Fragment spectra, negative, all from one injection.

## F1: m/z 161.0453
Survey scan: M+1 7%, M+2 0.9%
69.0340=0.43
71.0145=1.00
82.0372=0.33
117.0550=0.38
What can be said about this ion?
Likely formula C6H10O5 ([M-H]-, ion C6H9O5-). Estimated probability 0.92. Observed at 0.8 min. Energy setting: 15.
Peak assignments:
69.0340 C4H5O-
71.0145 C3H3O2-
117.0550 C5H9O3-

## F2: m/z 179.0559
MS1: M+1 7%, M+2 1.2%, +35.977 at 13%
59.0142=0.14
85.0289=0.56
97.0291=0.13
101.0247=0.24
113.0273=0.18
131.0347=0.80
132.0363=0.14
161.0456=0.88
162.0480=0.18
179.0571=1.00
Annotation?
Likely formula C6H12O6 ([M-H]-, ion C6H11O6-). Estimated probability 0.93. Observed at 0.7 min. Energy setting: 15.
Peak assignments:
59.0142 C2H3O2-
85.0289 C4H5O2-
97.0291 C5H5O2-
101.0247 C4H5O3-
131.0347 C5H7O4-
161.0456 C6H9O5-
179.0571 C6H11O6- precursor
Candidates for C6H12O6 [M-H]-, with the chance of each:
0.24 3-deoxy-arabino-hexonic acid, O=C(O)C(O)CC(O)C(O)CO
0.12 6-(hydroxymethyl)oxane-3,3,4,5-tetrol, OCC1OCC(O)(O)C(O)C1O
0.06 myo-Inositol, OC1C(O)C(O)C(O)C(O)C1O
0.58 something else

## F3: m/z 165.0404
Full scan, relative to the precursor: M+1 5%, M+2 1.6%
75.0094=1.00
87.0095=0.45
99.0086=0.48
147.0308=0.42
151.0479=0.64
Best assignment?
Likely formula C5H10O6 ([M-H]-, ion C5H9O6-). Class: Organooxygen compounds. Estimated probability 0.93. Observed at 0.7 min. Energy setting: 15.
Peak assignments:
75.0094 C2H3O3-
87.0095 C3H3O3-
99.0086 C4H3O3-
147.0308 C5H7O5-
Candidates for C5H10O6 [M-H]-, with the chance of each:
0.47 Xylonic acid, O=C(O)C(O)C(O)C(O)CO
0.11 Apionic acid, O=C(O)C(O)C(O)(CO)CO
0.05 6-(hydroxymethyl)-1,4-dioxane-2,3,5-triol, OCC1OC(O)C(O)OC1O
0.37 something else

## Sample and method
MS platform: Waters SYNAPT G2-S
